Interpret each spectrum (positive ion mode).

{"id": 1, "precursor_mz": 338.3418, "precursor_charge": "1+", "data": [[338.3420, 999, "C22H44NO+ precursor"], [321.3154, 445, "C22H41O+ loss of NH3"], [303.3053, 325, "C22H39+ loss of H2O + NH3"], [97.1013, 242, "C7H13+"], [83.0857, 219, "C6H11+"], [95.0858, 153, "C7H11+"], [69.0702, 150, "C5H9+"], [111.1169, 130, "C8H15+"], [135.1170, 129, "C10H15+"], [109.1013, 116, "C8H13+"], [114.0916, 109, "C6H12NO+"], [81.0699, 109, "C6H9+"], [121.1014, 106, "C9H13+"], [57.0702, 105, "C4H9+"], [149.1328, 104, "C11H17+"], [71.0858, 98, "C5H11+"], [123.1169, 88, "C9H15+"], [125.1327, 66, "C9H17+"], [111.0807, 64, "C7H11O+"], [100.0759, 43, "C5H10NO+"], [128.1069, 37, "C7H14NO+"], [67.0545, 35, "C5H7+"], [156.1387, 35, "C9H18NO+"], [125.0965, 35, "C8H13O+"], [85.1012, 34, "C6H13+"], [163.1481, 29, "C12H19+"], [153.1279, 28, "C10H17O+"], [139.1112, 27, "C9H15O+"], [137.1326, 27, "C10H17+"], [142.1231, 26, "C8H16NO+"], [226.2167, 26, "C14H28NO+"], [151.1488, 25, "C11H19+"], [177.1639, 24, "C13H21+"], [97.0656, 23, "C6H9O+"], [139.1482, 22], [107.0852, 22, "C8H11+"]]}
-> Lipid FA 22:1 amide (C22H43NO, [M+H]+), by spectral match.

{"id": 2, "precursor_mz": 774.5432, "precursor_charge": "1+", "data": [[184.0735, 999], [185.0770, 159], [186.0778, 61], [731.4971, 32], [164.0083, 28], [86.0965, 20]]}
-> Ion formula C43H78NNaO7P+; adduct and structure open. Class: Glycerophospholipids. Another ion of the same compound would help confirm this. Estimated probability 0.96.

{"id": 3, "precursor_mz": 663.4546, "precursor_charge": "1+", "data": [[495.2661, 999, "C30H40O4P+"], [551.3290, 879, "C34H48O4P+"], [607.3914, 447, "C38H56O4P+ loss of C4H8"], [439.2028, 130, "C26H32O4P+"], [663.4514, 118, "C42H64O4P+ precursor"]]}
-> Tris(2,4-di-tert-butylphenyl)phosphate, C42H63O4P, [M+H]+, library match (level 2). SMILES CC(C)(C)c1ccc(OP(=O)(Oc2ccc(C(C)(C)C)cc2C(C)(C)C)Oc2ccc(C(C)(C)C)cc2C(C)(C)C)c(C(C)(C)C)c1.

{"id": 4, "precursor_mz": 788.6161, "precursor_charge": "1+", "data": [[184.0735, 999, "C5H15NO4P+"], [788.6195, 28, "C44H87NO8P+ precursor"]]}
-> [M+H]+ of PC 36:1, C44H86NO8P. Estimated probability 0.97.

{"id": 5, "precursor_mz": 772.6219, "precursor_charge": "1+", "data": [[184.0735, 999, "C5H15NO4P+"]]}
-> [M+H]+ of PC O-36:2, C44H86NO7P. Estimated probability 0.99.

{"id": 6, "precursor_mz": 740.5608, "precursor_charge": "1+", "data": [[377.3055, 999, "C24H41O3+"], [363.2905, 274, "C23H39O3+"], [364.2598, 257, "C18H39NO4P+"], [121.1007, 101, "C9H13+"], [179.9824, 95], [81.0699, 94, "C6H9+"], [95.0856, 83, "C7H11+"], [736.4614, 76], [734.5026, 70], [324.1205, 67, "C12H23NO7P+"], [671.4223, 65], [142.1175, 61], [114.9875, 60], [88.1118, 57, "C5H14N+"]]}
-> Likely formula C42H78NO7P ([M+H]+, ion C42H79NO7P+). Class: Glycerophospholipids. Estimated probability 0.94.

{"id": 7, "precursor_mz": 760.5857, "precursor_charge": "1+", "data": [[184.0735, 999, "C5H15NO4P+"], [760.5872, 33, "C42H83NO8P+ precursor"], [86.0964, 21]]}
-> Lipid: PC 34:1 (C42H82NO8P, [M+H]+).

{"id": 8, "precursor_mz": 770.5699, "precursor_charge": "1+", "data": [[184.0735, 999, "C5H15NO4P+"], [629.5511, 209, "C41H73O4+"], [86.0966, 22]]}
-> Ion formula C43H81NO8P+; adduct and structure open. Class: Glycerophospholipids. Estimated probability 0.99.

{"id": 9, "precursor_mz": 822.6365, "precursor_charge": "1+", "data": [[184.0734, 999, "C5H15NO4P+"], [86.0966, 34], [822.6332, 31, "C48H89NO7P+ precursor"], [639.5335, 28], [185.0760, 27], [251.8185, 22], [243.7950, 22], [534.0052, 21], [230.2110, 20]]}
-> [M+H]+ of PC O-40:5, C48H88NO7P (rule-based lipid annotation).

{"id": 10, "precursor_mz": 794.5698, "precursor_charge": "1+", "data": [[184.0735, 999, "C5H15NO4P+"], [653.5497, 402, "C43H73O4+"], [132.1382, 78, "C7H18NO+"], [735.5283, 47], [86.0965, 43, "C5H12N+"]]}
-> Ion formula C45H81NO8P+; adduct and structure open. Class: Glycerophospholipids. Estimated probability 0.98.

{"id": 11, "precursor_mz": 792.5519, "precursor_charge": "1+", "data": [[164.0083, 999, "C2H8NNaO4P+"], [651.5319, 744, "C41H72NaO4+"], [184.0730, 404], [749.5114, 404, "C41H75NaO8P+ loss of C2H5N"], [792.5534, 374, "C43H80NNaO8P+ precursor"], [120.9664, 325], [629.5479, 217], [186.0777, 90], [710.5979, 74], [185.0771, 68], [659.7145, 62], [683.7170, 60], [554.7283, 59], [130.1589, 59, "C8H20N+"], [183.1876, 57], [205.0915, 57], [288.2688, 51, "C20H34N+"], [126.9731, 51], [108.9271, 48]]}
-> Ion formula C43H80NNaO8P+; adduct and structure open. Class: Glycerophospholipids. Estimated probability 0.96.

{"id": 12, "precursor_mz": 786.6030, "precursor_charge": "1+", "data": [[184.0735, 999, "C5H15NO4P+"], [185.0770, 98], [86.0966, 24]]}
-> Ion formula C44H85NO8P+; adduct and structure open. Class: Glycerophospholipids. Estimated probability 1.00.

{"id": 13, "precursor_mz": 587.5406, "precursor_charge": "1+", "data": [[95.0856, 999, "C7H11+"], [81.0700, 524, "C6H9+"], [121.1012, 321, "C9H13+"], [109.1014, 315, "C8H13+"], [67.0545, 312, "C5H7+"], [375.8813, 254]]}
-> Formula only (level 4): C39H70O3, [M+H]+.

{"id": 14, "precursor_mz": 720.5902, "precursor_charge": "1+", "data": [[184.0734, 999, "C5H15NO4P+"], [579.5346, 80, "C37H71O4+"], [720.5834, 27, "C40H83NO7P+ precursor"], [59.0607, 22]]}
-> Level 3: PC O-32:0 | C40H82NO7P | [M+H]+. Only the total of carbons and double bonds is known.

{"id": 15, "precursor_mz": 788.6173, "precursor_charge": "1+", "data": [[184.0735, 999, "C5H15NO4P+"], [788.6168, 30, "C44H87NO8P+ precursor"], [86.0965, 20]]}
-> Likely formula C44H86NO8P ([M+H]+, ion C44H87NO8P+). Estimated probability 0.99.

{"id": 16, "precursor_mz": 770.5704, "precursor_charge": "1+", "data": [[184.0735, 999, "C5H15NO4P+"], [629.5511, 864, "C41H73O4+"], [95.0856, 63, "C7H11+"], [341.3056, 54, "C21H41O3+"], [81.0698, 35], [109.1013, 34], [630.5522, 31], [86.0964, 25], [67.0545, 25], [71.0856, 23], [93.0698, 23], [267.2685, 21], [121.1011, 20]]}
-> Ion formula C43H81NO8P+; adduct and structure open. Class: Glycerophospholipids. Estimated probability 1.00.

{"id": 17, "precursor_mz": 419.3158, "precursor_charge": "1+", "data": [[149.0235, 999, "C8H5O3+"], [71.0857, 859, "C5H11+"], [85.1012, 606, "C6H13+"], [57.0702, 294, "C4H9+"], [167.0335, 47, "C8H7O4+"], [127.1491, 46, "C9H19+"], [283.1536, 43], [207.0994, 36], [211.7773, 34]]}
-> Precursor ion composition C26H43O4+; no structure assigned.

{"id": 18, "precursor_mz": 822.6368, "precursor_charge": "1+", "data": [[184.0735, 999, "C5H15NO4P+"], [681.5715, 26], [248.0094, 24], [368.0199, 22], [112.0041, 22], [298.0884, 21], [285.1336, 20]]}
-> ether phosphatidylcholine; PC O-40:5; C48H88NO7P; [M+H]+.

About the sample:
Source: Homo sapiens
Acquired on: Thermo Q Exactive Orbitrap
Material: LNCaP AI cells
Extract: butanol-methanol (1:1)
Method: positive polarity, reversed-phase C18
Strain: LNCaP AI
This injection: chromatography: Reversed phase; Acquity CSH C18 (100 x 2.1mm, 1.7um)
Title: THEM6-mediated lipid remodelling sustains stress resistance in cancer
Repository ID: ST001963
